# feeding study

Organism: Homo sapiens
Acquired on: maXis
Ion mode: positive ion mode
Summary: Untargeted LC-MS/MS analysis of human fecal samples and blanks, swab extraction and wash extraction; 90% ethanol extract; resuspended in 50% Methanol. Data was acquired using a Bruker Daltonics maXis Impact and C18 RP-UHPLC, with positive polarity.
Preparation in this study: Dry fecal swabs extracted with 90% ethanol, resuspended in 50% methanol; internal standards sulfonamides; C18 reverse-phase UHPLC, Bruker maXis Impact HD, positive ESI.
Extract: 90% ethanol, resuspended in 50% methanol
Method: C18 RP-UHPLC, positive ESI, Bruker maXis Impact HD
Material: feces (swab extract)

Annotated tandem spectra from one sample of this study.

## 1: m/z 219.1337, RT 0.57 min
strong (>30%): 86.0965 [C5H12N+ (C4H7NO4 lost)]
medium (5-30%): 132.1017 [C6H14NO2+ (C3H5NO2 lost)] 130.0648 [C9H8N+ (H11NO4 lost)] 132.0443 124.0756 [C7H10NO+ (C2H9NO3 lost)] 158.0595 173.1286 [C8H17N2O2+ (CH2O2 lost)] 98.0237 [C4H4NO2+ (C5H15NO2 lost)] 60.0456 [C2H6NO+ (C7H13NO3 lost)] 95.0510 128.1062 [C7H14NO+ (C2H5NO3 lost)] 87.1007 142.0881 90.0560 [C3H8NO2+ (C6H11NO2 lost)] 84.0798 [C5H10N+ (C4H9NO4 lost)] 175.0852 202.1086 [C9H16NO4+ (NH3 lost)] 184.0950
weak (<5%): 110.0708 120.0791 70.0282 [C3H4NO+ (C6H15NO3 lost)] 136.0774 157.0750 172.0950 96.0805 69.0691 217.1046 100.0756
Annotation?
C9H19N2O4+; most likely C9H18N2O4 as [M+H]+. No structure assigned. Likely class: Carboxylic acids and derivatives.
Ranked candidates for C9H18N2O4 [M+H]+: Serylleucine, CC(C)CC(NC(=O)C(N)CO)C(=O)O: 18%; Ser-Ile, CCC(C)C(NC(=O)C(N)CO)C(=O)O: 6%; Leu-Ser, CC(C)CC(N)C(=O)NC(CO)C(=O)O: 3%; other: 73%

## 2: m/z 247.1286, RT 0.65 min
strong (>30%): 86.0968 [C5H12N+ (C5H7NO5 lost)] 141.1024 [C7H13N2O+ (C3H6O4 lost)] 110.0237 [C5H4NO2+ (C5H15NO3 lost)] 113.1078 [C6H13N2+ (C4H6O5 lost)] 166.0858 [C9H12NO2+ (CH7NO3 lost)] 88.0397 [C3H6NO2+ (C7H13NO3 lost)]
medium (5-30%): 84.0815 [C5H10N+ (C5H9NO5 lost)] 104.0524 132.1032 128.1075 156.1033 110.0707 116.0704 [C5H10NO2+ (C5H9NO3 lost)] 70.0289 [C3H4NO+ (C7H15NO4 lost)] 98.0239 [C4H4NO2+ (C6H15NO3 lost)] 129.1011 [C6H13N2O+ (C4H6O4 lost)] 155.1186 [C8H15N2O+ (C2H4O4 lost)] 70.0669 201.1219 [C9H17N2O3+ (CH2O2 lost)] 142.1046 138.0915 158.0606 69.0704 [C5H9+ (C5H10N2O5 lost)] 187.1066 [C8H15N2O3+ (C2H4O2 lost)] 201.1032 175.1195 130.0867 183.1133 [C9H15N2O2+ (CH2O2 + H2O lost)]
Which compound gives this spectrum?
Level 3: C10H18N2O5 | [M+H]+ | aspartylleucine or isomer | CC(C)CC(NC(=O)C(N)CC(=O)O)C(=O)O. Class: Organic acids and derivatives / Carboxylic acids and derivatives.

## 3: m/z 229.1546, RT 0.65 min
strong (>30%): 70.0659 [C4H8N+ (C7H13NO3 lost)] 181.0974 [C9H13N2O2+ (C2H8O lost)] 84.0816 [C5H10N+ (C6H11NO3 lost)]
medium (5-30%): 84.0442 [C4H6NO+ (C7H15NO2 lost)] 125.0716 [C6H9N2O+ (C5H12O2 lost)] 110.0703 130.0860 [C6H12NO2+ (C5H9NO lost)] 182.1000 86.0967 [C5H12N+ (C6H9NO3 lost)] 153.1030 [C8H13N2O+ (C3H8O2 lost)] 129.1034 [C6H13N2O+ (C5H8O2 lost)] 209.0950 120.0817 [C8H10N+ (C3H11NO3 lost)] 128.1049 71.0707
weak (<5%): 123.0801 [C8H11O+ (C3H10N2O2 lost)] 183.1071 97.0691 229.1560 [precursor] 83.0606 91.0547 95.0594 147.1136 98.0596 93.0716 93.0463 136.0761 81.0715
Which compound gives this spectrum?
C11H21N2O3+; most likely C11H20N2O3 as [M+H]+. No structure assigned. Likely class: Carboxylic acids and derivatives.

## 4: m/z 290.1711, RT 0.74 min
strong (>30%): 131.0822 [C5H11N2O2+ (C7H13NO3 lost)] 86.0963 [C5H12N+] 86.0605 [C4H8NO+] 132.1014 [C6H14NO2+ (C6H10N2O3 lost)] 84.0813 [C5H10N+] 173.1277 [C8H17N2O2+ (C4H7NO3 lost)] 74.0609 [C3H8NO+]
medium (5-30%): 96.0455 [C5H6NO+ (C7H18N2O4 lost)] 132.0649 [C5H10NO3+ (C7H14N2O2 lost)] 136.0605 [C4H10NO4+ (C8H14N2O lost)] 129.1038 113.0727 110.0714 [C5H8N3+ (C7H16O5 lost)] 84.0458 159.0769 [C6H11N2O3+ (C6H13NO2 lost)] 132.0830 160.0945 112.1124 [C7H14N+ (C5H10N2O5 lost)] 142.0862 [C7H12NO2+ (C5H12N2O3 lost)] 104.0583 97.0383 [C4H5N2O+ (C8H19NO4 lost)] 130.0849 [C6H12NO2+ (C6H12N2O3 lost)] 120.0809 [C8H10N+ (C4H14N2O5 lost)] 116.0701 [C5H10NO2+ (C7H14N2O3 lost)] 128.1071 [C7H14NO+ (C5H10N2O4 lost)] 136.0829 175.1144 169.1333 [C9H17N2O+ (C3H7NO4 lost)]
Which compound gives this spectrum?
C12H24N3O5+; most likely C12H23N3O5 as [M+H]+. No structure assigned.
Ranked candidates for C12H23N3O5 [M+H]+: Ser-Ala-Ile, CCC(C)C(NC(=O)C(C)NC(=O)C(N)CO)C(=O)O: 8%; Gly-Thr-Leu, CC(C)CC(NC(=O)C(NC(=O)CN)C(C)O)C(=O)O: 5%; other: 87%

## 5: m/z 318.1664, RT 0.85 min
strong (>30%): 159.0767 [C6H11N2O3+ (C7H13NO3 lost)] 141.0662 [C6H9N2O2+ (C7H15NO4 lost)] 132.1024 [C6H14NO2+ (C7H10N2O4 lost)] 173.1286 [C8H17N2O2+ (C5H7NO4 lost)] 114.0548 [C5H8NO2+] 102.0547 [C4H8NO2+] 86.0965 [C5H12N+] 144.1010 [C7H14NO2+ (C6H10N2O4 lost)] 142.0499 [C6H8NO3+ (C7H16N2O3 lost)] 116.0715 [C5H10NO2+] 84.0443 [C4H6NO+] 96.0444 [C5H6NO+] 88.0403 [C3H6NO2+]
medium (5-30%): 201.1232 [C9H17N2O3+ (C4H7NO3 lost)] 209.1297 [C11H17N2O2+ (C2H7NO4 lost)] 143.1196 124.0392 [C6H6NO2+ (C7H18N2O4 lost)] 158.0839 140.0826 [C6H10N3O+ (C7H14O5 lost)] 98.0967 [C6H12N+] 110.0708 [C5H8N3+] 188.0713 [C11H10NO2+ (C2H14N2O4 lost)] 130.0856 [C6H12NO2+ (C7H12N2O4 lost)] 142.0848 199.1080 [C9H15N2O3+ (C4H9NO3 lost)] 241.1217 120.0801 [C8H10N+ (C5H14N2O6 lost)] 181.1332 [C10H17N2O+ (C3H7NO5 lost)]
Annotation?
C13H24N3O6+; most likely C13H23N3O6 as [M+H]+. No structure assigned.
Ranked candidates for C13H23N3O6 [M+H]+: Gly-Glu-Leu, CC(C)CC(NC(=O)C(CCC(=O)O)NC(=O)CN)C(=O)O: 11%; Gly-Glu-Ile, CCC(C)C(NC(=O)C(CCC(=O)O)NC(=O)CN)C(=O)O: 8%; other: 81%
